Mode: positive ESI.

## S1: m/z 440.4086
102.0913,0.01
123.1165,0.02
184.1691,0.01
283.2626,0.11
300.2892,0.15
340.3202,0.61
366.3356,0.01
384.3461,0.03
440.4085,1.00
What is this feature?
Ion C27H54NO3+, likely [M+H]+ of C27H53NO3; structure open. Estimated probability 0.94. Eluted at 2596 s.
Peak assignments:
  m/z 283.2626 C18H35O2+
  m/z 300.2892 C18H38NO2+
  m/z 340.3202 C21H42NO2+
  m/z 384.3461 C23H46NO3+ (loss of C4H8)
  m/z 440.4085 C27H54NO3+ precursor
Candidates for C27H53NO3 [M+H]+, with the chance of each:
  CCCCCCCCCCCCCCCC(=O)OCCN1C(C)(C)CC(O)CC1(C)C (in silico): 0.20
  none of these: 0.80

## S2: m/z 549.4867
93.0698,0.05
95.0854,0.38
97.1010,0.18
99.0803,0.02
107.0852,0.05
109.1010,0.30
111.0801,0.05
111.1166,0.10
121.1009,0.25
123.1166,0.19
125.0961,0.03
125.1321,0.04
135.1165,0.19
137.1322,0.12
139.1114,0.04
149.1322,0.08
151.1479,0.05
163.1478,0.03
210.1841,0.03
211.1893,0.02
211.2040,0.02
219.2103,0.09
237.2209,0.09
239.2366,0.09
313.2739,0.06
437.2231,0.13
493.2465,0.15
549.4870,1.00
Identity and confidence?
Ion C35H65O4+, likely [M+H-H2O]+ of C35H66O5; structure open. Class: Glycerolipids. Estimated probability 0.90. Eluted at 2673 s.
Peak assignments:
  m/z 93.0698 C7H9+
  m/z 95.0854 C7H11+
  m/z 97.1010 C7H13+
  m/z 99.0803 C6H11O+
  m/z 107.0852 C8H11+
  m/z 109.1010 C8H13+
  m/z 111.0801 C7H11O+
  m/z 111.1166 C8H15+
  m/z 121.1009 C9H13+
  m/z 123.1166 C9H15+
  m/z 125.0961 C8H13O+
  m/z 125.1321 C9H17+
  m/z 135.1165 C10H15+
  m/z 137.1322 C10H17+
  m/z 139.1114 C9H15O+
  m/z 149.1322 C11H17+
  m/z 151.1479 C11H19+
  m/z 163.1478 C12H19+
  m/z 211.2040 C14H27O+
  m/z 219.2103 C16H27+
  m/z 237.2209 C16H29O+
  m/z 239.2366 C16H31O+
  m/z 313.2739 C19H37O3+
  m/z 549.4870 C35H65O4+ precursor

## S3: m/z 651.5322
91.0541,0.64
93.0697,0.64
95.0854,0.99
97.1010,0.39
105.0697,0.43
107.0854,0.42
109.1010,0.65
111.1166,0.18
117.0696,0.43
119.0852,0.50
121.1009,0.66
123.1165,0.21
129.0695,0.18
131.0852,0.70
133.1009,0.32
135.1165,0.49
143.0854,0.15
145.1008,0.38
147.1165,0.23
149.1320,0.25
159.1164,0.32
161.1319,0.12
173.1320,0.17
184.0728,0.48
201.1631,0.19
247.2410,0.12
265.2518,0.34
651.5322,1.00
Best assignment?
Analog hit: DG 36:6 | [M+H-H2O]+ | delta +56.0626 | +C4H8. (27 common, 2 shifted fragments) Ion formula C43H71O4+. The formula is firmer than the structure. Eluted at 2776 s.
Peak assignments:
  m/z 91.0541 C7H7+
  m/z 93.0697 C7H9+
  m/z 95.0854 C7H11+
  m/z 97.1010 C7H13+
  m/z 105.0697 C8H9+
  m/z 107.0854 C8H11+
  m/z 109.1010 C8H13+
  m/z 111.1166 C8H15+
  m/z 117.0696 C9H9+
  m/z 119.0852 C9H11+
  m/z 121.1009 C9H13+
  m/z 123.1165 C9H15+
  m/z 131.0852 C10H11+
  m/z 133.1009 C10H13+
  m/z 135.1165 C10H15+
  m/z 143.0854 C11H11+
  m/z 145.1008 C11H13+
  m/z 147.1165 C11H15+
  m/z 149.1320 C11H17+
  m/z 159.1164 C12H15+
  m/z 161.1319 C12H17+
  m/z 173.1320 C13H17+
  m/z 201.1631 C15H21+
  m/z 651.5322 C43H71O4+ precursor

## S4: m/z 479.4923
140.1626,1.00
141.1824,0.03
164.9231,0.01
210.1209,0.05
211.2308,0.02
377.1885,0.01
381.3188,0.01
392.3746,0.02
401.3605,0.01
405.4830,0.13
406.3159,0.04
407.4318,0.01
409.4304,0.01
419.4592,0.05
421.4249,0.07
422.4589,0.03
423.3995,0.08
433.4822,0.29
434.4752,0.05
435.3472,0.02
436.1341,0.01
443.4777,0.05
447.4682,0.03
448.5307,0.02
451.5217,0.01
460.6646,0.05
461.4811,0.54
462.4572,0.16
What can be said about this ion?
No confident match or formula. Eluted at 2702 s.

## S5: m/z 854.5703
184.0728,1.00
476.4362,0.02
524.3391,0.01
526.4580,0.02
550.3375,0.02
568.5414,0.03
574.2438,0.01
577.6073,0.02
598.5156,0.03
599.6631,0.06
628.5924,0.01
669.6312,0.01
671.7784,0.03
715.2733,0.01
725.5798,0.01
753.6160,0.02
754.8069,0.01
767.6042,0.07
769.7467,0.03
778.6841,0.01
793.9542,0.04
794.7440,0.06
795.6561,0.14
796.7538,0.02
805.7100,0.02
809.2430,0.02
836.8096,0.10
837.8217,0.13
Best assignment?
Lipid: PC 42:10 (C50H80NO8P, [M+H]+). Sum composition; the individual chains are not resolved. Eluted at 2968 s.
Peak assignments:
  m/z 184.0728 C5H15NO4P+

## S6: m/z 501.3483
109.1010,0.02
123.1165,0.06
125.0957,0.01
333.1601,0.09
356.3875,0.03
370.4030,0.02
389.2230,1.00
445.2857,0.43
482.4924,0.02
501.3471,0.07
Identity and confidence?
Ion C31H50O3P+, likely [M+H]+ of C31H49O3P; structure open. Class: Benzene and substituted derivatives. Estimated probability 0.97. Eluted at 2622 s.
Peak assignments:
  m/z 123.1165 C9H15+
  m/z 333.1601 C19H26O3P+
  m/z 389.2230 C23H34O3P+
  m/z 445.2857 C27H42O3P+ (loss of C4H8)
  m/z 501.3471 C31H50O3P+ precursor

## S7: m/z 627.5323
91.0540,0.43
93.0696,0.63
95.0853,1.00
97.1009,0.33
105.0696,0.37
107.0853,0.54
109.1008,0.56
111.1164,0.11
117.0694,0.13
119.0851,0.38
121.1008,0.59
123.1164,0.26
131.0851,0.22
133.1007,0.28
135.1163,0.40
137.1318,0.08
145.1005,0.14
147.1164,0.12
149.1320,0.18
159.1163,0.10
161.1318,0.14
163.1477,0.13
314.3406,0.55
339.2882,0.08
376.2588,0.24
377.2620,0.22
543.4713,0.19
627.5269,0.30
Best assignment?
Ion C41H71O4+, likely [M+H-H2O]+ of C41H72O5; structure open. Class: Glycerolipids. Estimated probability 0.93. Eluted at 2944 s.
Peak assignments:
  m/z 91.0540 C7H7+
  m/z 93.0696 C7H9+
  m/z 95.0853 C7H11+
  m/z 97.1009 C7H13+
  m/z 105.0696 C8H9+
  m/z 107.0853 C8H11+
  m/z 109.1008 C8H13+
  m/z 111.1164 C8H15+
  m/z 117.0694 C9H9+
  m/z 119.0851 C9H11+
  m/z 121.1008 C9H13+
  m/z 123.1164 C9H15+
  m/z 131.0851 C10H11+
  m/z 133.1007 C10H13+
  m/z 135.1163 C10H15+
  m/z 137.1318 C10H17+
  m/z 145.1005 C11H13+
  m/z 147.1164 C11H15+
  m/z 149.1320 C11H17+
  m/z 159.1163 C12H15+
  m/z 161.1318 C12H17+
  m/z 163.1477 C12H19+
  m/z 339.2882 C21H39O3+
  m/z 376.2588 C23H36O4+•
  m/z 627.5269 C41H71O4+ precursor

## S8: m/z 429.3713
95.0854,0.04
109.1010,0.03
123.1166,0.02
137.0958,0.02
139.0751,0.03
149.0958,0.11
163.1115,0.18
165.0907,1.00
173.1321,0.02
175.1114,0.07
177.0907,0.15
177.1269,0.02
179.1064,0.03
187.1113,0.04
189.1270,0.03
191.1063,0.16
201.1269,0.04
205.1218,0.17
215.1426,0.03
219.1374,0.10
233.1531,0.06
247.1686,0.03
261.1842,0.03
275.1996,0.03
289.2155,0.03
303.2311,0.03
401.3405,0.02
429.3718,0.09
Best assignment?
Ion formula C29H49O2+; adduct and structure open. Class: Prenol lipids. Estimated probability 0.99. Eluted at 2761 s.
Peak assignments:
  m/z 95.0854 C7H11+
  m/z 149.0958 C10H13O+
  m/z 163.1115 C11H15O+
  m/z 165.0907 C10H13O2+
  m/z 175.1114 C12H15O+
  m/z 177.0907 C11H13O2+
  m/z 191.1063 C12H15O2+
  m/z 201.1269 C14H17O+
  m/z 205.1218 C13H17O2+
  m/z 219.1374 C14H19O2+
  m/z 233.1531 C15H21O2+
  m/z 429.3718 C29H49O2+ precursor

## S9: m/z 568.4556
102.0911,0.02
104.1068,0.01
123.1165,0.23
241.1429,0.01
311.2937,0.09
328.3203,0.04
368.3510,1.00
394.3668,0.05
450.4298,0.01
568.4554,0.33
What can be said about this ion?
Best ion formula, uncertain: C33H62NO6+. Estimated probability 0.85. Eluted at 2552 s.
Peak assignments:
  m/z 123.1165 C9H15+
  m/z 311.2937 C20H39O2+
  m/z 328.3203 C20H42NO2+
  m/z 368.3510 C23H46NO2+
  m/z 394.3668 C25H48NO2+
  m/z 568.4554 C33H62NO6+ precursor

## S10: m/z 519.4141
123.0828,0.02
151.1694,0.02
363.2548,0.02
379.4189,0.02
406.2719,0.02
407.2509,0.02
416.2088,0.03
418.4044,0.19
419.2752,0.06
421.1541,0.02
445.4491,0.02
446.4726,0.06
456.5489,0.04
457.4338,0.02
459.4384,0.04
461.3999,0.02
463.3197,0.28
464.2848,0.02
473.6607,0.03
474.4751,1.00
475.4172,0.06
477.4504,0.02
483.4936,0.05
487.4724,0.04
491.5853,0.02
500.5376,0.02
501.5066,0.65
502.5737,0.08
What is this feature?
Not annotated. Eluted at 2830 s.

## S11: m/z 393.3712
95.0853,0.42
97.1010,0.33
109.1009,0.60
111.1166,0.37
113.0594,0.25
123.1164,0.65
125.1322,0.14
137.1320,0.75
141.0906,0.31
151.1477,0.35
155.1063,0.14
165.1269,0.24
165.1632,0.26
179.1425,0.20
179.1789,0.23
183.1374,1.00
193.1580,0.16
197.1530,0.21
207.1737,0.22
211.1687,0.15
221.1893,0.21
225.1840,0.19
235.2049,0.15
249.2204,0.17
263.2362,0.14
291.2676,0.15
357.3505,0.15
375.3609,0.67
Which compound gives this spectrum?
Best ion formula, uncertain: C26H49O2+. Estimated probability 0.82. Eluted at 2606 s.
Peak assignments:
  m/z 95.0853 C7H11+
  m/z 97.1010 C7H13+
  m/z 109.1009 C8H13+
  m/z 111.1166 C8H15+
  m/z 113.0594 C6H9O2+
  m/z 123.1164 C9H15+
  m/z 125.1322 C9H17+
  m/z 137.1320 C10H17+
  m/z 141.0906 C8H13O2+
  m/z 151.1477 C11H19+
  m/z 155.1063 C9H15O2+
  m/z 165.1269 C11H17O+
  m/z 165.1632 C12H21+
  m/z 179.1425 C12H19O+
  m/z 179.1789 C13H23+
  m/z 183.1374 C11H19O2+
  m/z 193.1580 C13H21O+
  m/z 197.1530 C12H21O2+
  m/z 207.1737 C14H23O+
  m/z 211.1687 C13H23O2+
  m/z 221.1893 C15H25O+
  m/z 225.1840 C14H25O2+
  m/z 235.2049 C16H27O+
  m/z 249.2204 C17H29O+
  m/z 263.2362 C18H31O+
  m/z 291.2676 C20H35O+
  m/z 357.3505 C26H45+ (loss of 2 H2O)
  m/z 375.3609 C26H47O+ (loss of H2O)

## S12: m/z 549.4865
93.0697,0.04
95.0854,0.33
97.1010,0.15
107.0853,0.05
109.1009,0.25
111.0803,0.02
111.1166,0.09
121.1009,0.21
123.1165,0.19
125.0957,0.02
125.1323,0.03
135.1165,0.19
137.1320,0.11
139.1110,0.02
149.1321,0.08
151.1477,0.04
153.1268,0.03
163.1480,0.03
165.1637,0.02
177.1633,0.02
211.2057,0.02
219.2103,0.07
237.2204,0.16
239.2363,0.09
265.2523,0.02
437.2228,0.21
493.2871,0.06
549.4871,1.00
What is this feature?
Ion C35H65O4+, likely [M+H-H2O]+ of C35H66O5; structure open. Class: Glycerolipids. Estimated probability 0.91. Eluted at 2603 s.
Peak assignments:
  m/z 93.0697 C7H9+
  m/z 95.0854 C7H11+
  m/z 97.1010 C7H13+
  m/z 107.0853 C8H11+
  m/z 109.1009 C8H13+
  m/z 111.0803 C7H11O+
  m/z 111.1166 C8H15+
  m/z 121.1009 C9H13+
  m/z 123.1165 C9H15+
  m/z 125.0957 C8H13O+
  m/z 125.1323 C9H17+
  m/z 135.1165 C10H15+
  m/z 137.1320 C10H17+
  m/z 139.1110 C9H15O+
  m/z 149.1321 C11H17+
  m/z 151.1477 C11H19+
  m/z 153.1268 C10H17O+
  m/z 163.1480 C12H19+
  m/z 165.1637 C12H21+
  m/z 177.1633 C13H21+
  m/z 211.2057 C14H27O+
  m/z 219.2103 C16H27+
  m/z 237.2204 C16H29O+
  m/z 239.2363 C16H31O+
  m/z 265.2523 C18H33O+
  m/z 549.4871 C35H65O4+ precursor

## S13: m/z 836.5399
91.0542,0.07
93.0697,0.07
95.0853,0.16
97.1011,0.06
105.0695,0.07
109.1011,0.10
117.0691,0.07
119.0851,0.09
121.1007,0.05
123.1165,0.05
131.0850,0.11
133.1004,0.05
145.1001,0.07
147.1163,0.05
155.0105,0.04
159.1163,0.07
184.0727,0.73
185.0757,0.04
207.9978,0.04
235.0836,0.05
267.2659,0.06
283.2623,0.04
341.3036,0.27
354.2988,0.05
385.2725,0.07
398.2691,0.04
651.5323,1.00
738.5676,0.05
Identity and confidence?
Fragments are those of a phosphatidylserine. Mass fits PS 40:6, C46H78NO10P, as [M+H]+. Eluted at 2990 s.
Peak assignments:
  m/z 91.0542 C7H7+
  m/z 93.0697 C7H9+
  m/z 95.0853 C7H11+
  m/z 97.1011 C7H13+
  m/z 105.0695 C8H9+
  m/z 109.1011 C8H13+
  m/z 117.0691 C9H9+
  m/z 119.0851 C9H11+
  m/z 121.1007 C9H13+
  m/z 123.1165 C9H15+
  m/z 131.0850 C10H11+
  m/z 133.1004 C10H13+
  m/z 145.1001 C11H13+
  m/z 147.1163 C11H15+
  m/z 155.0105 C3H8O5P+
  m/z 159.1163 C12H15+
  m/z 283.2623 C18H35O2+
  m/z 341.3036 C21H41O3+
  m/z 354.2988 C21H40NO3+
  m/z 738.5676 C46H76NO6+ (loss of H3PO4)

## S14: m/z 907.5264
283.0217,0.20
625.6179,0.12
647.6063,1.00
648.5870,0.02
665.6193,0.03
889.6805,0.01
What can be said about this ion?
[M+Na]+ of PI 38:5, C47H81O13P. Another ion of the same compound would help confirm this. Estimated probability 0.91. Eluted at 2719 s.

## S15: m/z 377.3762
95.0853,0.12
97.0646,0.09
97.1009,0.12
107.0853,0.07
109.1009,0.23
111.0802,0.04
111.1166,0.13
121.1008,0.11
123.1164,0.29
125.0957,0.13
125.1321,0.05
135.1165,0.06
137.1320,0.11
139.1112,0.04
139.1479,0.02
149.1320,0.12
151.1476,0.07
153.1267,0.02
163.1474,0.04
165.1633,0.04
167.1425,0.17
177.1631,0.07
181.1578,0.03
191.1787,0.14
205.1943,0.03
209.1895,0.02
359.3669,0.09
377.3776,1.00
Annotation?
Best ion formula, uncertain: C26H49O+. Estimated probability 0.81. Eluted at 2803 s.
Peak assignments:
  m/z 95.0853 C7H11+
  m/z 97.0646 C6H9O+
  m/z 97.1009 C7H13+
  m/z 107.0853 C8H11+
  m/z 109.1009 C8H13+
  m/z 111.0802 C7H11O+
  m/z 111.1166 C8H15+
  m/z 121.1008 C9H13+
  m/z 123.1164 C9H15+
  m/z 125.0957 C8H13O+
  m/z 125.1321 C9H17+
  m/z 135.1165 C10H15+
  m/z 137.1320 C10H17+
  m/z 139.1112 C9H15O+
  m/z 139.1479 C10H19+
  m/z 149.1320 C11H17+
  m/z 151.1476 C11H19+
  m/z 153.1267 C10H17O+
  m/z 163.1474 C12H19+
  m/z 165.1633 C12H21+
  m/z 167.1425 C11H19O+
  m/z 177.1631 C13H21+
  m/z 181.1578 C12H21O+
  m/z 191.1787 C14H23+
  m/z 205.1943 C15H25+
  m/z 209.1895 C14H25O+
  m/z 359.3669 C26H47+ (loss of H2O)
  m/z 377.3776 C26H49O+ precursor

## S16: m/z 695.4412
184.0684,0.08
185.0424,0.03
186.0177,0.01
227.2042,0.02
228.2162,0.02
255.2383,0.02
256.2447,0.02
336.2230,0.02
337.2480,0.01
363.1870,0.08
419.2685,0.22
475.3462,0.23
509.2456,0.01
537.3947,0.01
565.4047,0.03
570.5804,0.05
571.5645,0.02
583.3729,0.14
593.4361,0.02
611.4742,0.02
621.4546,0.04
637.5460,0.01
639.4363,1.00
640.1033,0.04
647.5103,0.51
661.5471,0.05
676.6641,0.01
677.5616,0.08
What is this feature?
No confident match or formula. Eluted at 2918 s.

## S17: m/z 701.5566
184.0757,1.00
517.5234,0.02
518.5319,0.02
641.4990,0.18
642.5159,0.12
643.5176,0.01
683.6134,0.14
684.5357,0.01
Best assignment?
[M+H]+ of SM 34:2;O2, C39H77N2O6P. Estimated probability 0.93. Eluted at 2729 s.
Peak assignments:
  m/z 184.0757 C12H10NO+
  m/z 641.4990 C36H70N2O5P+ (loss of C3H8O)

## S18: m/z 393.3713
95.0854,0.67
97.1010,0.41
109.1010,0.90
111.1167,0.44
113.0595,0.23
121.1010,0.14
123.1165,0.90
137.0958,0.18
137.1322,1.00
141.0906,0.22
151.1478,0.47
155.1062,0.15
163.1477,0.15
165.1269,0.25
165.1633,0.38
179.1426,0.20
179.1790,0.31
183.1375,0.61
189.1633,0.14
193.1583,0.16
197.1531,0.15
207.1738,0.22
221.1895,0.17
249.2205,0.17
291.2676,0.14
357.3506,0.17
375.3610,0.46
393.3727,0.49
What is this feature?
Best ion formula, uncertain: C26H49O2+. Estimated probability 0.82. Eluted at 2666 s.
Peak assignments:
  m/z 95.0854 C7H11+
  m/z 97.1010 C7H13+
  m/z 109.1010 C8H13+
  m/z 111.1167 C8H15+
  m/z 113.0595 C6H9O2+
  m/z 121.1010 C9H13+
  m/z 123.1165 C9H15+
  m/z 137.0958 C9H13O+
  m/z 137.1322 C10H17+
  m/z 141.0906 C8H13O2+
  m/z 151.1478 C11H19+
  m/z 155.1062 C9H15O2+
  m/z 163.1477 C12H19+
  m/z 165.1269 C11H17O+
  m/z 165.1633 C12H21+
  m/z 179.1426 C12H19O+
  m/z 179.1790 C13H23+
  m/z 183.1375 C11H19O2+
  m/z 189.1633 C14H21+
  m/z 193.1583 C13H21O+
  m/z 197.1531 C12H21O2+
  m/z 207.1738 C14H23O+
  m/z 221.1895 C15H25O+
  m/z 249.2205 C17H29O+
  m/z 291.2676 C20H35O+
  m/z 357.3506 C26H45+ (loss of 2 H2O)
  m/z 375.3610 C26H47O+ (loss of H2O)
  m/z 393.3727 C26H49O2+ precursor

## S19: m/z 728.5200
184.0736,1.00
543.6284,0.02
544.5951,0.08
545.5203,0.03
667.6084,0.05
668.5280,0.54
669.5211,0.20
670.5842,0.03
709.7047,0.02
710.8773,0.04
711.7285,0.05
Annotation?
[M+H]+ of PC 32:3, C40H74NO8P (rule-based lipid annotation). Eluted at 2929 s.
Peak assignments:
  m/z 184.0736 C5H15NO4P+
  m/z 669.5211 C39H74O6P+ (loss of CHNO2)

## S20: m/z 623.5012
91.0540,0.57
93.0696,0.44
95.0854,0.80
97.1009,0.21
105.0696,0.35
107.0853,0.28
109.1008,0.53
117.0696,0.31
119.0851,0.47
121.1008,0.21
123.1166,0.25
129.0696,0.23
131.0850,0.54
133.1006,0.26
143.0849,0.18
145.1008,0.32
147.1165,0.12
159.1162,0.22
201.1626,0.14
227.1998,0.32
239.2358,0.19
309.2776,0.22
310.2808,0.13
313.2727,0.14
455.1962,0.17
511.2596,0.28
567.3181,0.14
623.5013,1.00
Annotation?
Ion C41H67O4+, likely [M+H-H2O]+ of C41H68O5; structure open. Class: Glycerolipids. Estimated probability 0.95. Eluted at 2645 s.
Peak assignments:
  m/z 91.0540 C7H7+
  m/z 93.0696 C7H9+
  m/z 95.0854 C7H11+
  m/z 97.1009 C7H13+
  m/z 105.0696 C8H9+
  m/z 107.0853 C8H11+
  m/z 109.1008 C8H13+
  m/z 117.0696 C9H9+
  m/z 119.0851 C9H11+
  m/z 121.1008 C9H13+
  m/z 123.1166 C9H15+
  m/z 129.0696 C10H9+
  m/z 131.0850 C10H11+
  m/z 133.1006 C10H13+
  m/z 143.0849 C11H11+
  m/z 145.1008 C11H13+
  m/z 147.1165 C11H15+
  m/z 159.1162 C12H15+
  m/z 201.1626 C15H21+
  m/z 227.1998 C14H27O2+
  m/z 239.2358 C16H31O+
  m/z 309.2776 C20H37O2+
  m/z 313.2727 C19H37O3+
  m/z 623.5013 C41H67O4+ precursor

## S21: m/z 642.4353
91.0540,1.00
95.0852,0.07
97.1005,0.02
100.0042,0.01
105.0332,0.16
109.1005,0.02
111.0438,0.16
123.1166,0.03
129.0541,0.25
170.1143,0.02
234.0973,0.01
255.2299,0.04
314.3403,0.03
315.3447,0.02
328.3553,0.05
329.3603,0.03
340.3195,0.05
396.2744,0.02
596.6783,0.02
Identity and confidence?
Ion C38H60NO7+, likely [M+NH4]+ of C38H56O7; structure open. Estimated probability 0.94. Eluted at 2582 s.
Peak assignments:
  m/z 91.0540 C7H7+
  m/z 95.0852 C7H11+
  m/z 105.0332 C7H5O+
  m/z 111.0438 C6H7O2+
  m/z 129.0541 C6H9O3+
  m/z 328.3553 C21H46NO+
  m/z 340.3195 C21H42NO2+
Candidates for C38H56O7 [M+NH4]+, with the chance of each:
  CCCCCCCCCCCCCCCCCC(=O)OCC(O)C1OC(c2ccccc2)OC2COC(c3ccccc3)OC21: 0.07
  CC(C)CCCCCCCCCCCCCCC(=O)OCC(O)C1OC(c2ccccc2)OC2COC(c3ccccc3)OC21: 0.04
  none of these: 0.89

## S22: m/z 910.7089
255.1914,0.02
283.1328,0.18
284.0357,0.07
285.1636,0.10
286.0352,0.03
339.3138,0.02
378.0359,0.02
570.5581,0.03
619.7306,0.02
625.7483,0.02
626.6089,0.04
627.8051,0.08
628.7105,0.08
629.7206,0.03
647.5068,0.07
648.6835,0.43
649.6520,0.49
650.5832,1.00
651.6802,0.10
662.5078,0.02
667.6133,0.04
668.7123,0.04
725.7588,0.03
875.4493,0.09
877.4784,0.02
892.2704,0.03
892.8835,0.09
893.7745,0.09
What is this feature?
Unassigned. Eluted at 2760 s.

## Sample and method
Source: Homo sapiens
MS platform: LTQ Orbitrap Velos
Material: primary lung fibroblasts
Treatment: mock infection (control)
Time: 24 h
Method: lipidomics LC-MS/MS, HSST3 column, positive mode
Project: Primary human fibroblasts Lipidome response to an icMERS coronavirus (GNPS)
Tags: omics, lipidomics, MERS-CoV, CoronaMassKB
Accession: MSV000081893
